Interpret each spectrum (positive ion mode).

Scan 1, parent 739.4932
86.0969	37	C5H12N+
116.0700	48	C5H10NO2+
120.0795	54	C8H10N+
152.0525	7
184.0696	7
187.1406	5
233.1608	35	C9H21N4O3+
261.1607	9	C15H21N2O2+
263.1340	100	C9H19N4O5+
264.1435	8	C11H22NO6+
346.2719	17
347.2742	5
348.2766	5
351.2465	5	C16H35N2O6+
364.2805	11	C17H38N3O5+
431.3494	6
459.3524	62	C23H47N4O5+
460.3576	24
461.3607	6
477.3685	5
599.5085	7
624.4257	4	C38H58NO6+
Result: Likely formula C42H66N4O7 ([M+H]+, ion C42H67N4O7+). Likely class: Carboxylic acids and derivatives. Elutes at 8.0 min.

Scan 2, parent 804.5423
86.0982	10
146.9803	83	C2H5NaO4P+
184.0712	100
185.0745	6
313.2683	7
465.2314	5
475.2837	5	C24H44O7P+
599.5027	13
600.4934	10
601.5013	5
619.4628	5
621.4780	72
622.4824	36
623.4910	12
625.5028	4
745.4717	47	C41H71NaO8P+
746.4823	20	C41H72NaO8P+•
747.4838	7
804.5441	54	C44H80NNaO8P+ precursor
Result: Composition C44H80NNaO8P+; not identified further. Likely class: Glycerophospholipids. Elutes at 8.1 min.

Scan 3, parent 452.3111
85.0274	4	C4H5O2+
91.0531	10	C7H7+
93.0720	4
95.0839	4
103.0523	6
105.0689	19	C8H9+
107.0508	6
107.0878	7
112.9987	9
119.0844	19	C9H11+
120.0797	100	C8H10N+
121.0844	12
121.1004	10	C9H13+
123.1140	6
131.0475	5
131.0856	10	C10H11+
135.1164	7	C10H15+
145.1020	9	C11H13+
147.1218	5
149.0563	6
157.0999	8	C12H13+
161.1291	5
166.0829	20
168.0647	6	C8H10NO3+
169.0289	4
177.1648	6
189.0778	4
189.1660	6
203.1780	9	C15H23+
341.2919	4
Result: Likely formula C29H41NO3 ([M+H]+, ion C29H42NO3+). Likely class: Carboxylic acids and derivatives. Elutes at 8.2 min.

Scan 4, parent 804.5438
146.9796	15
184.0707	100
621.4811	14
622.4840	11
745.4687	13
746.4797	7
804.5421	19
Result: Composition C44H80NNaO8P+; not identified further. Likely class: Glycerophospholipids. Elutes at 8.7 min.

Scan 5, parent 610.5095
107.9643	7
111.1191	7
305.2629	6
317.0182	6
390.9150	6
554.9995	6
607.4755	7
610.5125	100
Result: Unassigned. Elutes at 11.3 min.

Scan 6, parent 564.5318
134.9982	5
189.0473	4
247.2427	5	C18H31+
252.2613	5
264.2662	100	C18H34N+
265.2684	14
282.2763	15
283.2833	13
Result: Cer 18:1;O2/18:1, C36H69NO3, [M+H]+; ceramide by its class-specific fragments. Double-bond positions are not determined. Elutes at 12.0 min.

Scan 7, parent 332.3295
91.0552	100	C7H7+
92.0544	5
142.0529	5
196.0831	5
240.2354	7
240.2688	64	C16H34N+
241.2724	6
330.3457	7
332.3327	16	C23H42N+ precursor
Result: [M]+ of C23H42N: Benzyl-dimethyl-tetradecylammonium, CCCCCCCCCCCCCC[N+](C)(C)Cc1ccccc1, or an isomer much like it. Likely class: Benzene and substituted derivatives. Elutes at 13.2 min.
Ranked candidates for C23H42N [M]+: Benzyl-dimethyl-tetradecylammonium, CCCCCCCCCCCCCC[N+](C)(C)Cc1ccccc1: 47%; other: 53%

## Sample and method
Species: Mus musculus
Acquired on: maXis
Method: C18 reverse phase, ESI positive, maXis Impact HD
Material: ileum
Extract: methanol-water (7:3)
Health: healthy
Treatment: gavage of phenylalanocholic, leucocholic and tyrosocholic acid mix
Background: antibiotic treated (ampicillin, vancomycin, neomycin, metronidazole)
Dataset: Antibiotic Mice All Tissue
Keywords: Antibiotics, Bile Acids, Mice tissue
